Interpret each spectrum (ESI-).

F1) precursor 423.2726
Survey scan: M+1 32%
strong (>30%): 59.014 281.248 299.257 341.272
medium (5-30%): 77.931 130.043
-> Ion formula C22H40NaO6-; adduct and structure open. Another ion of the same compound would help confirm this. Retention time: 229 s. CE 30.
Assigned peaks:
m/z 281.248 C18H33O2-
m/z 130.043 C9H6O-•
m/z 59.014 C2H3O2-

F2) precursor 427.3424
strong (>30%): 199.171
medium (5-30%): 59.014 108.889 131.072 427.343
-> Ion formula C25H47O5-; adduct and structure open. Retention time: 234 s. CE 30.
Assigned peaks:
m/z 427.343 C25H47O5- precursor
m/z 199.171 C12H23O2-
m/z 131.072 C6H11O3-
m/z 59.014 C2H3O2-

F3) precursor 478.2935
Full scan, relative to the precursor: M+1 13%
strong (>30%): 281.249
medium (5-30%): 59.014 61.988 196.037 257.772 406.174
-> Fragments are those of a lysophosphatidylethanolamine. Mass fits LPE 18:1, C23H46NO7P, as [M-H]-. Double-bond position and branching are not determined. Retention time: 235 s. CE 30.
Assigned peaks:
m/z 281.249 C18H33O2-
m/z 59.014 C2H3O2-

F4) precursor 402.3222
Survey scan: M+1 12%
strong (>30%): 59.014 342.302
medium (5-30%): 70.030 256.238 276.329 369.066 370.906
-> Ion formula C22H44NO5-; adduct and structure open. Retention time: 246 s. CE 30.
Assigned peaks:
m/z 342.302 C20H40NO3-
m/z 70.030 C3H4NO-
m/z 59.014 C2H3O2-

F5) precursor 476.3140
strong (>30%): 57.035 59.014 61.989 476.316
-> Ion formula C24H47NO6P-; adduct and structure open. Another ion of the same compound would help confirm this. Retention time: 256 s. CE 30.
Assigned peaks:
m/z 476.316 C24H47NO6P- precursor
m/z 59.014 C2H3O2-
m/z 57.035 C3H5O-

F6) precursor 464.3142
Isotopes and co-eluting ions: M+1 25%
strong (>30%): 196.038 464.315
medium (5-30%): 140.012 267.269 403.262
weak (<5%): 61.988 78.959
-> Ion formula C23H47NO6P-; adduct and structure open. Class: Glycerophospholipids. Retention time: 267 s. CE 30.
Assigned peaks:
m/z 464.315 C23H47NO6P- precursor
m/z 403.262 C21H40O5P-
m/z 267.269 C18H35O-
m/z 196.038 C5H11NO5P-
m/z 140.012 C2H7NO4P-
m/z 78.959 O3P-

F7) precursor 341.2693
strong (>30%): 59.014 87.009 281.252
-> Ion formula C20H37O4-; adduct and structure open. Retention time: 293 s. CE 30.
Assigned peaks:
m/z 87.009 C3H3O3-
m/z 59.014 C2H3O2-

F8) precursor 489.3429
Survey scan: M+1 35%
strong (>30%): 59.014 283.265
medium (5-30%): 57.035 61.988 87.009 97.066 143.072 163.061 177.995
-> Tentative composition C26H49O8-. Another ion of the same compound would help confirm this. Retention time: 295 s. CE 30.
Assigned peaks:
m/z 283.265 C18H35O2-
m/z 163.061 C6H11O5-
m/z 143.072 C7H11O3-
m/z 97.066 C6H9O-
m/z 87.009 C3H3O3-
m/z 59.014 C2H3O2-
m/z 57.035 C3H5O-

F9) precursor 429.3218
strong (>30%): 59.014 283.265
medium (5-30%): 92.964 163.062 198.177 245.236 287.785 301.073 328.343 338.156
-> Ion formula C24H45O6-; adduct and structure open. Retention time: 301 s. CE 30.
Assigned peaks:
m/z 283.265 C18H35O2-
m/z 163.062 C6H11O5-
m/z 59.014 C2H3O2-

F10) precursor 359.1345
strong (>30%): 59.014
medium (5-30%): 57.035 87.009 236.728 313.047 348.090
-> Ion formula C16H23O9-; adduct and structure open. Retention time: 304 s. CE 30.
Assigned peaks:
m/z 87.009 C3H3O3-
m/z 59.014 C2H3O2-
m/z 57.035 C3H5O-

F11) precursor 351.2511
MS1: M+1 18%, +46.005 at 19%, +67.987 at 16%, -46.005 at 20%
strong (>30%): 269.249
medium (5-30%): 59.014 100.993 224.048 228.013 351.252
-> Ion formula C19H36NaO4-; adduct and structure open. Another ion of the same compound would help confirm this. Retention time: 331 s. CE 30.
Assigned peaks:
m/z 351.252 C19H36NaO4- precursor
m/z 269.249 C17H33O2-
m/z 59.014 C2H3O2-

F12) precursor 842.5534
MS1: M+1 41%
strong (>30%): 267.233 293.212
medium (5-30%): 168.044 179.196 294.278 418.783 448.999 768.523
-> Ion formula C45H81NO11P-; adduct and structure open. Class: Glycerophospholipids. Retention time: 345 s. CE 30.
Assigned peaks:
m/z 293.212 C18H29O3-
m/z 267.233 C17H31O2-
m/z 168.044 C4H11NO4P-

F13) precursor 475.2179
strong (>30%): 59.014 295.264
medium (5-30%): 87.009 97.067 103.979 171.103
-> Ion formula C22H35O11-; adduct and structure open. Another ion of the same compound would help confirm this. Retention time: 350 s. CE 30.
Assigned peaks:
m/z 171.103 C9H15O3-
m/z 97.067 C6H9O-
m/z 87.009 C3H3O3-
m/z 59.014 C2H3O2-

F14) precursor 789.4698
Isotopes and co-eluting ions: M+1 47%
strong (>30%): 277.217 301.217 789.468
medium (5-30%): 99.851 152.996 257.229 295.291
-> PG 18:3_20:5, C44H71O10P, [M-H]-; phosphatidylglycerol (or its isomer BMP) by its class-specific fragments. Retention time: 356 s. CE 30.
Assigned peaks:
m/z 789.468 C44H70O10P- precursor
m/z 301.217 C20H29O2-
m/z 277.217 C18H29O2-
m/z 152.996 C3H6O5P-

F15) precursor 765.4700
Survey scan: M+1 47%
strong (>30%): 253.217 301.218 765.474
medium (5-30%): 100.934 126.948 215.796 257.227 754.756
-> Tentative composition C42H70O10P-. Retention time: 382 s. CE 30.
Assigned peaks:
m/z 765.474 C42H70O10P- precursor
m/z 301.218 C20H29O2-
m/z 257.227 C19H29-
m/z 253.217 C16H29O2-

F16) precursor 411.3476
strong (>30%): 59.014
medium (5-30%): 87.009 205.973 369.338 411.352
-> Ion formula C25H47O4-; adduct and structure open. Retention time: 383 s. CE 30.
Candidates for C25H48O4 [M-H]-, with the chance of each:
2-acetyloxytricosanoic acid, CCCCCCCCCCCCCCCCCCCCCC(OC(C)=O)C(=O)O 26%
something else 74%
Assigned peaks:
m/z 411.352 C25H47O4- precursor
m/z 369.338 C23H45O3-
m/z 87.009 C3H3O3-
m/z 59.014 C2H3O2-

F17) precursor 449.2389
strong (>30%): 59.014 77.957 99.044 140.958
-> Ion formula C21H37O10-; adduct and structure open. Another ion of the same compound would help confirm this. Retention time: 389 s. CE 30.
Assigned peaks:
m/z 99.044 C5H7O2-
m/z 59.014 C2H3O2-

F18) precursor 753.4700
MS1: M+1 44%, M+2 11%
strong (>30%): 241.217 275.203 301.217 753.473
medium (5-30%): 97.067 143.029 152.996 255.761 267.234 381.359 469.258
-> Fragments are those of a phosphatidylglycerol (or its isomer BMP). Mass fits PG 35:5, C41H71O10P, as [M-H]-. Retention time: 402 s. CE 30.
Assigned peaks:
m/z 753.473 C41H70O10P- precursor
m/z 469.258 C21H42O9P-
m/z 301.217 C20H29O2-
m/z 267.234 C17H31O2-
m/z 241.217 C15H29O2-
m/z 152.996 C3H6O5P-
m/z 97.067 C6H9O-

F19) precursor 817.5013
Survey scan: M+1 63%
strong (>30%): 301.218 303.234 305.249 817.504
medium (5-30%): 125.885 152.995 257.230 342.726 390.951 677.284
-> [M-H]- of PG 40:8, C46H75O10P (rule-based lipid annotation). Retention time: 421 s. CE 30.
Assigned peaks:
m/z 817.504 C46H74O10P- precursor
m/z 305.249 C20H33O2-
m/z 301.218 C20H29O2-
m/z 152.995 C3H6O5P-

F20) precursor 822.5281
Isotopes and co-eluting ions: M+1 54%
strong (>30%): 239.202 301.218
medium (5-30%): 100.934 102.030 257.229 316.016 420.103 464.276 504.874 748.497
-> Ion formula C45H77NO10P-; adduct and structure open. Class: Glycerophospholipids. Retention time: 422 s. CE 30.
Assigned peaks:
m/z 301.218 C20H29O2-
m/z 239.202 C15H27O2-

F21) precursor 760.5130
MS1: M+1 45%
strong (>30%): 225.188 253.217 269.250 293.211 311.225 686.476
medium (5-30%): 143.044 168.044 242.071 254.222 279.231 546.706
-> Tentative composition C40H75NO10P-. Retention time: 425 s. CE 30.
Assigned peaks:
m/z 686.476 C37H69NO8P-
m/z 311.225 C21H29NO-•
m/z 293.211 C18H29O3-
m/z 253.217 C16H29O2-
m/z 242.071 C11H15O4P-•

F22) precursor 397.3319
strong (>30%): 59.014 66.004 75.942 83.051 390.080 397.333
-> Ion formula C24H45O4-; adduct and structure open. Retention time: 438 s. CE 30.
Assigned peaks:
m/z 397.333 C24H45O4- precursor
m/z 83.051 C5H7O-
m/z 59.014 C2H3O2-

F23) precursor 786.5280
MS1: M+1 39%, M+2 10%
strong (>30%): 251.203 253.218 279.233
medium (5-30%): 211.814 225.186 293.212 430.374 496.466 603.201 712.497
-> Ion C42H77NO10P-, likely [M+CH3COO]- of C40H74NO8P; structure open. Retention time: 445 s. CE 30.
Assigned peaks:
m/z 293.212 C18H29O3-
m/z 279.233 C18H31O2-
m/z 253.218 C16H29O2-
m/z 225.186 C14H25O2-

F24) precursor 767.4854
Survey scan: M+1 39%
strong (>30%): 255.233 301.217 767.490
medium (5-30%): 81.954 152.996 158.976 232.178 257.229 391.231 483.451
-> Fragments are those of a phosphatidylglycerol (or its isomer BMP). Mass fits PG 16:0_20:5, C42H73O10P, as [M-H]-. Double-bond positions are not determined. Retention time: 466 s. CE 30.
Assigned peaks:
m/z 767.490 C42H72O10P- precursor
m/z 301.217 C20H29O2-
m/z 255.233 C16H31O2-
m/z 152.996 C3H6O5P-

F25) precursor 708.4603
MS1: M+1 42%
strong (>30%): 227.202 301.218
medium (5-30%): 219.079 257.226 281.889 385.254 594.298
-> Ion C39H67NO8P-, likely [M-H]- of C39H68NO8P; structure open. Class: Glycerophospholipids. Retention time: 478 s. CE 30.
Assigned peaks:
m/z 385.254 C28H33O-
m/z 301.218 C20H29O2-
m/z 227.202 C14H27O2-
m/z 219.079 C9H16O4P-

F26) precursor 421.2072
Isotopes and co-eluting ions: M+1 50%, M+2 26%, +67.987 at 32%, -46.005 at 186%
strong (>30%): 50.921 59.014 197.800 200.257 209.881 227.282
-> Unassigned. Retention time: 480 s. CE 30.

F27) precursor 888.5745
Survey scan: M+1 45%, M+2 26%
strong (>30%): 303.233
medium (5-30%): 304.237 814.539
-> PC 20:4_20:4, C48H80NO8P, [M+CH3COO]-; phosphatidylcholine by its class-specific fragments. Retention time: 482 s. CE 30.
Assigned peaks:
m/z 814.539 C47H77NO8P-
m/z 303.233 C20H31O2-

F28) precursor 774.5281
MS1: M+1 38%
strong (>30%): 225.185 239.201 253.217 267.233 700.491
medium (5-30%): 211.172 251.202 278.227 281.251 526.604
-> PC 31:2, C39H74NO8P, [M+CH3COO]-; phosphatidylcholine by its class-specific fragments. Retention time: 489 s. CE 30.
Assigned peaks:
m/z 700.491 C38H71NO8P-
m/z 267.233 C17H31O2-
m/z 253.217 C16H29O2-
m/z 251.202 C16H27O2-
m/z 239.201 C15H27O2-
m/z 225.185 C14H25O2-

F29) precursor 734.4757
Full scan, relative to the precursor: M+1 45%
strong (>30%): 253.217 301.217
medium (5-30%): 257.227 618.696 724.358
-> Ion C41H69NO8P-, likely [M-H]- of C41H70NO8P; structure open. Class: Glycerophospholipids. Retention time: 490 s. CE 30.
Assigned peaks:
m/z 301.217 C20H29O2-
m/z 257.227 C19H29-
m/z 253.217 C16H29O2-

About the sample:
Source: Caenorhabditis elegans
Acquired on: Thermo Orbitrap ID-X Tribrid
Time: day 1 adult
Method: negative mode lipidomics, C18
Medium: NGM plates with OP50, 51 mM NaCl
Genotype: osm-8(dr170) mutant
Material: whole worms (day 1 adults)
Sample: sample source: C.Elegans tissue
Dataset: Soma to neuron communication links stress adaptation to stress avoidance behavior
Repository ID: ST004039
